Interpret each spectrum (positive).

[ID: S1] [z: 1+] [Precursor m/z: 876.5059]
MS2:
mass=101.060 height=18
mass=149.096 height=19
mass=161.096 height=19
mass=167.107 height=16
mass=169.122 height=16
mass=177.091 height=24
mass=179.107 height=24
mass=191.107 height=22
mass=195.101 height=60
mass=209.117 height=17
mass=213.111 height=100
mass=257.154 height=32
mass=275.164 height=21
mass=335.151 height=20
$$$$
The ion is C47H74NO14+. Class: Macrolides and analogues. Confidence 1.00. RT = 1164 s.
Peak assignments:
  101.060 C5H9O2+
  149.096 C10H13O+
  161.096 C11H13O+
  167.107 C10H15O2+
  169.122 C10H17O2+
  179.107 C11H15O2+
  195.101 C11H15O3+
  209.117 C12H17O3+
  213.111 C11H17O4+
  257.154 C17H21O2+
  275.164 C17H23O3+
  335.151 C21H21NO3+•

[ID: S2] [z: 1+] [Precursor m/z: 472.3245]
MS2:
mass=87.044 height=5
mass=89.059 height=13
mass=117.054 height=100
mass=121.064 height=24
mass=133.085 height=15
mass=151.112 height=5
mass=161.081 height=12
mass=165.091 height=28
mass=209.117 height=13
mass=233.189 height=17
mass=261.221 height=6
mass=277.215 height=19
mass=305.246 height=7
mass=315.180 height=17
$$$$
Ion C25H46NO7+, likely [M+NH4]+ of C25H42O7; structure open. Class: Benzene and substituted derivatives. Confidence 0.94. RT = 1173 s.
Chance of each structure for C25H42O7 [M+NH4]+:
  21% COC(=O)COCCOCCOCCOCCOc1ccc(C(C)(C)CC(C)(C)C)cc1 (in silico)
  4% CCCCCCCCc1ccc(OCCOCCOCCOCCOCC(=O)OC)cc1
  75% not listed
Peak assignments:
  87.044 C4H7O2+
  117.054 C5H9O3+
  121.064 C8H9O+
  161.081 C7H13O4+
  165.091 C10H13O2+
  209.117 C12H17O3+
  233.189 C16H25O+
  261.221 C18H29O+
  277.215 C18H29O2+
  305.246 C20H33O2+
  315.180 C16H27O6+

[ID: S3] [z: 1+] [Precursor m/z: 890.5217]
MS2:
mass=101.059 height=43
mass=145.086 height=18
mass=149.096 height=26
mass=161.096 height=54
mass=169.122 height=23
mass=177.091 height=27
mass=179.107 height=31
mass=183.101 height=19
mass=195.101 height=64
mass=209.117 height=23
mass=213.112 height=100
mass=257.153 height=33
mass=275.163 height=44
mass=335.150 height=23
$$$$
The ion is C48H76NO14+. Confidence 0.98. RT = 1183 s.
Peak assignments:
  101.059 C5H9O2+
  145.086 C7H13O3+
  149.096 C10H13O+
  161.096 C11H13O+
  169.122 C10H17O2+
  177.091 C11H13O2+
  179.107 C11H15O2+
  183.101 C10H15O3+
  195.101 C11H15O3+
  209.117 C12H17O3+
  213.112 C11H17O4+
  257.153 C17H21O2+
  275.163 C17H23O3+
  335.150 C21H21NO3+•

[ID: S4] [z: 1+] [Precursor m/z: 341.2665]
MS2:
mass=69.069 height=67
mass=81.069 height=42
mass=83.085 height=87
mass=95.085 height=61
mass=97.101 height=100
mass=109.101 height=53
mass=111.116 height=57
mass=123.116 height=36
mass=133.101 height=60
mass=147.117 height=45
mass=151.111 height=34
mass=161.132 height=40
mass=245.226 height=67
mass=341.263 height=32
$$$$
The ion is C20H37O4+. Class: Fatty Acyls. Confidence 1.00. RT = 1188 s.
Peak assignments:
  69.069 C5H9+
  81.069 C6H9+
  83.085 C6H11+
  95.085 C7H11+
  97.101 C7H13+
  109.101 C8H13+
  111.116 C8H15+
  123.116 C9H15+
  133.101 C10H13+
  147.117 C11H15+
  151.111 C10H15O+
  161.132 C12H17+
  245.226 C18H29+ (loss of C2H8O4)

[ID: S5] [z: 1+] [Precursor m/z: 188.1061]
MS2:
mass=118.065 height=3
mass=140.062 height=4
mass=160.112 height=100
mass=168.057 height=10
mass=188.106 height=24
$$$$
The ion is C12H14NO+. Confidence 0.99. RT = 1199 s.
Peak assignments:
  160.112 C11H14N+ (loss of CO)
  188.106 precursor

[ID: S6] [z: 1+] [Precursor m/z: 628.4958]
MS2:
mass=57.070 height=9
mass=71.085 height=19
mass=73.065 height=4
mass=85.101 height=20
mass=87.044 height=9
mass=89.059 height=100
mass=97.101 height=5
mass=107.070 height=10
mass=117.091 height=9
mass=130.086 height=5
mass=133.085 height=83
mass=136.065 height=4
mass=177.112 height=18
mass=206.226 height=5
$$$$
The ion is C32H70NO10+. Class: Organooxygen compounds. Confidence 0.99. RT = 1229 s.
Peak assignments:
  57.070 C4H9+
  71.085 C5H11+
  73.065 C4H9O+
  85.101 C6H13+
  87.044 C4H7O2+
  89.059 C4H9O2+
  97.101 C7H13+
  107.070 C4H11O3+
  117.091 C6H13O2+
  133.085 C6H13O3+
  177.112 C8H17O4+

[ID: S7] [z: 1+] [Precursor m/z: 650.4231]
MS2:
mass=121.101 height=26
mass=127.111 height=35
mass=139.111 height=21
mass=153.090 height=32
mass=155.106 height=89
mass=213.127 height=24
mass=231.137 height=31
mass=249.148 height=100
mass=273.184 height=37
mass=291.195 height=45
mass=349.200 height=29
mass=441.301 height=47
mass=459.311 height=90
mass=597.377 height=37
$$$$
Ion C36H60NO9+, likely [M+NH4]+ of C36H56O9; structure open. Confidence 0.94. RT = 1231 s.
Peak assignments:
  121.101 C9H13+
  127.111 C8H15O+
  139.111 C9H15O+
  153.090 C9H13O2+
  155.106 C9H15O2+
  213.127 C15H17O+
  231.137 C15H19O2+
  249.148 C15H21O3+
  273.184 C18H25O2+
  291.195 C18H27O3+
  349.200 C20H29O5+
  459.311 C28H43O5+
  597.377 C36H53O7+ (loss of 2 H2O + NH3)

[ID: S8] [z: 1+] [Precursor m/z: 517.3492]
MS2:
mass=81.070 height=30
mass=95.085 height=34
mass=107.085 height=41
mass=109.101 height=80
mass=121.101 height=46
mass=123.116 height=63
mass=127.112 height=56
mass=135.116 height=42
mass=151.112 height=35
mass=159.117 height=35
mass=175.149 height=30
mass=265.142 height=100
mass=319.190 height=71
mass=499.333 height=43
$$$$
The ion is C31H49O6+. Confidence 1.00. RT = 1232 s.
Peak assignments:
  81.070 C6H9+
  95.085 C7H11+
  107.085 C8H11+
  109.101 C8H13+
  121.101 C9H13+
  123.116 C9H15+
  127.112 C8H15O+
  135.116 C10H15+
  151.112 C10H15O+
  159.117 C12H15+
  265.142 C15H21O4+
  319.190 C19H27O4+

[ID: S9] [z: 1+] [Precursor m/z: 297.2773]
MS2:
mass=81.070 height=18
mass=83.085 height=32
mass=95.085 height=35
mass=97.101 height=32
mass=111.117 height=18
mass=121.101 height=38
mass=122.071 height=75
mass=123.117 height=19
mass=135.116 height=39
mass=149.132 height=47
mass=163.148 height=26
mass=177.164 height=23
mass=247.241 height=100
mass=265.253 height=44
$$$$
The ion is C19H37O2+. Confidence 0.99. RT = 1235 s.
Peak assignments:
  81.070 C6H9+
  83.085 C6H11+
  95.085 C7H11+
  97.101 C7H13+
  111.117 C8H15+
  121.101 C9H13+
  123.117 C9H15+
  135.116 C10H15+
  149.132 C11H17+
  163.148 C12H19+
  247.241 C18H31+ (loss of CH6O2)
  265.253 C18H33O+ (loss of CH4O)

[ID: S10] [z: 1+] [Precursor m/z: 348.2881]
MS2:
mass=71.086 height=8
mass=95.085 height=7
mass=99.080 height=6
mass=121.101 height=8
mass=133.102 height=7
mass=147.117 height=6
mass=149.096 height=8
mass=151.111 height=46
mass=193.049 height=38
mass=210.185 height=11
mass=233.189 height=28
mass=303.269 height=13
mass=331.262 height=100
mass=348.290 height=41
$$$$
The ion is C22H38NO2+. Confidence 1.00. RT = 1236 s.
Peak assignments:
  71.086 C5H11+
  95.085 C7H11+
  99.080 C6H11O+
  121.101 C9H13+
  133.102 C10H13+
  147.117 C11H15+
  149.096 C10H13O+
  151.111 C10H15O+
  210.185 C13H24NO+
  233.189 C16H25O+
  331.262 C22H35O2+ (loss of NH3)
  348.290 precursor

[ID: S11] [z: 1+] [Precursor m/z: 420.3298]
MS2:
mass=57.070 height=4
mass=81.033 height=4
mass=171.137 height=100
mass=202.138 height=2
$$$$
The ion is C22H46NO6+. Confidence 0.97. RT = 1236 s.
Peak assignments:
  57.070 C4H9+
  171.137 C10H19O2+

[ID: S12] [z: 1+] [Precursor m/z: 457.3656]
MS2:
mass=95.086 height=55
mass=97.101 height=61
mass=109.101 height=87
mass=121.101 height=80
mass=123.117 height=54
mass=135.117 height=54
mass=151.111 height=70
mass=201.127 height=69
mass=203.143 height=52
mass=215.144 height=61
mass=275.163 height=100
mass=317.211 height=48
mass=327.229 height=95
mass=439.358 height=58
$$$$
The ion is C30H49O3+. Confidence 1.00. RT = 1244 s.
Peak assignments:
  95.086 C7H11+
  97.101 C7H13+
  109.101 C8H13+
  121.101 C9H13+
  123.117 C9H15+
  135.117 C10H15+
  151.111 C10H15O+
  201.127 C14H17O+
  275.163 C17H23O3+
  317.211 C20H29O3+
  327.229 C22H31O2+

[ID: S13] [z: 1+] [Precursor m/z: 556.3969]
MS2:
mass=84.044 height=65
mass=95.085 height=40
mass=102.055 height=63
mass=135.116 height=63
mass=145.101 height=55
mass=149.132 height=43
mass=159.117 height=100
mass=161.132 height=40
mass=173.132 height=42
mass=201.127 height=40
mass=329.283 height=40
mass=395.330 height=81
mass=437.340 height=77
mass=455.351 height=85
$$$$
The ion is C34H54NO5+. Confidence 0.99. RT = 1248 s.
Peak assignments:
  84.044 C4H6NO+
  95.085 C7H11+
  102.055 C4H8NO2+
  135.116 C10H15+
  145.101 C11H13+
  149.132 C11H17+
  159.117 C12H15+
  161.132 C12H17+
  173.132 C13H17+
  201.127 C14H17O+
  329.283 C23H37O+
  395.330 C28H43O+
  437.340 C30H45O2+
  455.351 C30H47O3+

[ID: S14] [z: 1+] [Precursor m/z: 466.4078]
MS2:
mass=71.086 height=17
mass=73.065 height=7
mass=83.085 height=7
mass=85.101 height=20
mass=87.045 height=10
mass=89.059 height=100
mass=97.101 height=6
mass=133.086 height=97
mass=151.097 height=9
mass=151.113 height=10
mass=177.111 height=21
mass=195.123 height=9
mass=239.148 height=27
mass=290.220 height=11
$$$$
Ion C25H56NO6+, likely [M+NH4]+ of C25H52O6; structure open. Class: Organooxygen compounds. Confidence 0.94. RT = 1263 s.
Chance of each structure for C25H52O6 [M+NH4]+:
  53% CCCCCCCCCCCCCCCOCCOCCOCCOCCOCCO
  47% not listed
Peak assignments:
  71.086 C5H11+
  73.065 C4H9O+
  83.085 C6H11+
  85.101 C6H13+
  87.045 C4H7O2+
  97.101 C7H13+
  151.097 C6H15O4+
  239.148 C10H23O6+

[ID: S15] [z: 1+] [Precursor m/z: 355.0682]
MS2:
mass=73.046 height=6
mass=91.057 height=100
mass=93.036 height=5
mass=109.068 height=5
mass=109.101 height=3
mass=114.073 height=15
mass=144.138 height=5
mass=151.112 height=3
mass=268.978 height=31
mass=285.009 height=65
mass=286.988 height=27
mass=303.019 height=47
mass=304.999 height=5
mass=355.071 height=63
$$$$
Unassigned. RT = 1264 s

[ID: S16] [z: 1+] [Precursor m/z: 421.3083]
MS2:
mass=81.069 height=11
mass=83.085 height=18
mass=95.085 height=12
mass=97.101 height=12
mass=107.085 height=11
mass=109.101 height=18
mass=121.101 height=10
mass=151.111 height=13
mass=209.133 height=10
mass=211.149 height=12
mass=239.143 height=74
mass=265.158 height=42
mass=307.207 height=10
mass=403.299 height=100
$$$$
The ion is C29H41O2+. Confidence 0.99. RT = 1269 s.
Peak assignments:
  81.069 C6H9+
  83.085 C6H11+
  95.085 C7H11+
  97.101 C7H13+
  107.085 C8H11+
  109.101 C8H13+
  121.101 C9H13+
  151.111 C10H15O+
  239.143 C17H19O+
  265.158 C19H21O+
  403.299 C29H39O+ (loss of H2O)

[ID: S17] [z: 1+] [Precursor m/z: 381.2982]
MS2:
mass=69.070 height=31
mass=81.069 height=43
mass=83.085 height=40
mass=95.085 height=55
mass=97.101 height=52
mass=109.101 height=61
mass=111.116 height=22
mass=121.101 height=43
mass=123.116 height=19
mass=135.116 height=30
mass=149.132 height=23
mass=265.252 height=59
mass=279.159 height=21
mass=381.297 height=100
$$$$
The ion is C23H41O4+. Class: Glycerolipids. Confidence 1.00. RT = 1271 s.
Peak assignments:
  69.070 C5H9+
  81.069 C6H9+
  83.085 C6H11+
  95.085 C7H11+
  97.101 C7H13+
  109.101 C8H13+
  111.116 C8H15+
  121.101 C9H13+
  123.116 C9H15+
  135.116 C10H15+
  149.132 C11H17+
  265.252 C18H33O+
  381.297 precursor

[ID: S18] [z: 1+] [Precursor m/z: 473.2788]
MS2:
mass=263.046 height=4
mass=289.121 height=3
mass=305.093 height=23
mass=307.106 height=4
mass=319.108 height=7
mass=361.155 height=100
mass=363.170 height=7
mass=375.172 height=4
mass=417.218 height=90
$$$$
Ion C28H42O4P+, likely [M+H]+ of C28H41O4P; structure open. Class: Organic phosphoric acids and derivatives. Confidence 0.92. RT = 1280 s.
Chance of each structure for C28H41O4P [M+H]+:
  49% CC(C)(C)c1cc2c(c(C(C)(C)C)c1)OP(=O)(O)Oc1c-2cc(C(C)(C)C)cc1C(C)(C)C
  3% CCCc1cc2c(c(C(C)(C)C)c1)OP(=O)(O)Oc1c(cc(CCC)cc1C(C)(C)C)CC2
  48% not listed
Peak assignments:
  305.093 C16H18O4P+
  319.108 C17H20O4P+
  361.155 C20H26O4P+
  363.170 C20H28O4P+
  417.218 C24H34O4P+ (loss of C4H8)

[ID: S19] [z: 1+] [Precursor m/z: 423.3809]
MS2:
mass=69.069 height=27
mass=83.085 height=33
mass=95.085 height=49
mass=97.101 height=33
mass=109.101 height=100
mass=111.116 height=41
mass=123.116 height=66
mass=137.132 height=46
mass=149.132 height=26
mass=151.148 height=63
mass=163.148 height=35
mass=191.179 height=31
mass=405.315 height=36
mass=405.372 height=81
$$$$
The ion is C27H51O3+. Confidence 0.93. RT = 1283 s.
Peak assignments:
  69.069 C5H9+
  83.085 C6H11+
  95.085 C7H11+
  97.101 C7H13+
  109.101 C8H13+
  111.116 C8H15+
  123.116 C9H15+
  137.132 C10H17+
  149.132 C11H17+
  151.148 C11H19+
  163.148 C12H19+
  191.179 C14H23+
  405.372 C27H49O2+ (loss of H2O)

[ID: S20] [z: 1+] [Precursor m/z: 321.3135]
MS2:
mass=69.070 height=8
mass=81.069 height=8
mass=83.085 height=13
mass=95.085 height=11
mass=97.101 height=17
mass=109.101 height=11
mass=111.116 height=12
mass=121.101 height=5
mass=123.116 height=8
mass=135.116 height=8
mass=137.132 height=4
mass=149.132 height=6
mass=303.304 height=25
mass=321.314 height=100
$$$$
The ion is C22H41O+. Class: Fatty Acyls. Confidence 1.00. RT = 1307 s.
Peak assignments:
  69.070 C5H9+
  81.069 C6H9+
  83.085 C6H11+
  95.085 C7H11+
  97.101 C7H13+
  109.101 C8H13+
  111.116 C8H15+
  121.101 C9H13+
  123.116 C9H15+
  135.116 C10H15+
  137.132 C10H17+
  149.132 C11H17+
  303.304 C22H39+ (loss of H2O)
  321.314 precursor

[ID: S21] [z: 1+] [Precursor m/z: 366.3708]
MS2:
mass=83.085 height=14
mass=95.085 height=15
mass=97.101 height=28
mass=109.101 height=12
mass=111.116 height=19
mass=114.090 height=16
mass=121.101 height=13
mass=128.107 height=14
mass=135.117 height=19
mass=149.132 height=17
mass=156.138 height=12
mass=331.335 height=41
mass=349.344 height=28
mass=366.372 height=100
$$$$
Ion C24H48NO+, likely [M+H]+ of C24H47NO; structure open. Class: Fatty Acyls. Confidence 0.94. RT = 1347 s.
Peak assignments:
  83.085 C6H11+
  95.085 C7H11+
  97.101 C7H13+
  109.101 C8H13+
  111.116 C8H15+
  114.090 C6H12NO+
  121.101 C9H13+
  128.107 C7H14NO+
  135.117 C10H15+
  149.132 C11H17+
  156.138 C9H18NO+
  331.335 C24H43+ (loss of H2O + NH3)
  349.344 C24H45O+ (loss of NH3)
  366.372 precursor

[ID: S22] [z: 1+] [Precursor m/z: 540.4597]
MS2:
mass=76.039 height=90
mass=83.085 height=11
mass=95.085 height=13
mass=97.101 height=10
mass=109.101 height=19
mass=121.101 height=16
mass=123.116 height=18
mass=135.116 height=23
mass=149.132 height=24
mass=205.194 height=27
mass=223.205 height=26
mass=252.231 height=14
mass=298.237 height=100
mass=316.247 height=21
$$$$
The ion is C32H62NO5+. Class: Carboxylic acids and derivatives. Confidence 1.00. RT = 1379 s.
Peak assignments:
  76.039 C2H6NO2+
  83.085 C6H11+
  95.085 C7H11+
  97.101 C7H13+
  109.101 C8H13+
  121.101 C9H13+
  123.116 C9H15+
  135.116 C10H15+
  149.132 C11H17+
  205.194 C15H25+
  223.205 C15H27O+
  252.231 C16H30NO+
  298.237 C17H32NO3+
  316.247 C17H34NO4+

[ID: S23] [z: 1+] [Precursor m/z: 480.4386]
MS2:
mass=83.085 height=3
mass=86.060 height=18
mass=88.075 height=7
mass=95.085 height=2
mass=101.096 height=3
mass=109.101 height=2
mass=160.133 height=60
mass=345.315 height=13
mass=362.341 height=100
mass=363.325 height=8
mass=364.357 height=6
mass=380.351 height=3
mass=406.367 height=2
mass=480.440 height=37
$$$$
Best ion formula, uncertain: C30H58NO3+. Confidence 0.53. RT = 1385 s.
Peak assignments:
  86.060 C4H8NO+
  88.075 C4H10NO+
  160.133 C8H18NO2+
  362.341 C24H44NO+
  363.325 C24H43O2+
  364.357 C24H46NO+
  480.440 precursor

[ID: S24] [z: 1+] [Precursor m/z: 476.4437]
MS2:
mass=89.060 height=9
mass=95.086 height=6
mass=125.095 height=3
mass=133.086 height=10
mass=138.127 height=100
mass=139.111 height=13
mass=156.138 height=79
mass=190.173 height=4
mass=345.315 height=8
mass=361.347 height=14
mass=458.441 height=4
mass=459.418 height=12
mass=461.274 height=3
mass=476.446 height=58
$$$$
Best ion formula, uncertain: C31H58NO2+. Confidence 0.84. RT = 1391 s.
Peak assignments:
  95.086 C7H11+
  138.127 C9H16N+
  139.111 C9H15O+
  156.138 C9H18NO+
  345.315 C24H41O+
  361.347 C25H45O+
  459.418 C31H55O2+ (loss of NH3)
  476.446 precursor

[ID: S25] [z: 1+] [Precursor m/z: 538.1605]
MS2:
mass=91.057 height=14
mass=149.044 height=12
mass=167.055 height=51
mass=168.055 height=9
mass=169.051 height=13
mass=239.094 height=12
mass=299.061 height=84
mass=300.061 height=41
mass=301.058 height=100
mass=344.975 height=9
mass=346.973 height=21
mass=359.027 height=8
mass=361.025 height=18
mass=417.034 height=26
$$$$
No annotation. RT = 1417 s

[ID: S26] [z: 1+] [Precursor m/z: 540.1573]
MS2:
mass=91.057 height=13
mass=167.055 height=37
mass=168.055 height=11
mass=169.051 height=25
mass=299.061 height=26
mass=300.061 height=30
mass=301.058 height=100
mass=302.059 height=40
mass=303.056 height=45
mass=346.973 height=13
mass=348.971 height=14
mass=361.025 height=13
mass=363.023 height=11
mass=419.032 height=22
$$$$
No confident match or formula. RT = 1419 s

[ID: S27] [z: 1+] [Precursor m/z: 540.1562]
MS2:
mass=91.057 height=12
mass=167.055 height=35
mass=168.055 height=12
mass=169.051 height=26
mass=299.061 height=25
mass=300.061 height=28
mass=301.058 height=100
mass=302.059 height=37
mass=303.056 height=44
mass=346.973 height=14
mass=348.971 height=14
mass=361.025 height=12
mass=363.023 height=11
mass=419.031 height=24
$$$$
Unassigned. RT = 1419 s

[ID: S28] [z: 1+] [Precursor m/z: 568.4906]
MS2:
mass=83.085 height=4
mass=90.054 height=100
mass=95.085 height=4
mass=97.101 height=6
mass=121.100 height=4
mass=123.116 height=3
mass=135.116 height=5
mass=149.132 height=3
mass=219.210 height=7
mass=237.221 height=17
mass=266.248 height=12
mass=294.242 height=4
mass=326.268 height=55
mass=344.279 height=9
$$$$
The ion is C34H66NO5+. Class: Carboxylic acids and derivatives. Confidence 1.00. RT = 1456 s.
Peak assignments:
  90.054 C3H8NO2+
  95.085 C7H11+
  97.101 C7H13+
  121.100 C9H13+
  135.116 C10H15+
  219.210 C16H27+
  237.221 C16H29O+
  266.248 C17H32NO+
  326.268 C19H36NO3+
  344.279 C19H38NO4+

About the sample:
Source given for the study: environmental samples
Instrument: LTQ Orbitrap Elite
Material: bulk seawater dissolved organic matter
Extract: solid phase extraction, PPL 200 mg
Title: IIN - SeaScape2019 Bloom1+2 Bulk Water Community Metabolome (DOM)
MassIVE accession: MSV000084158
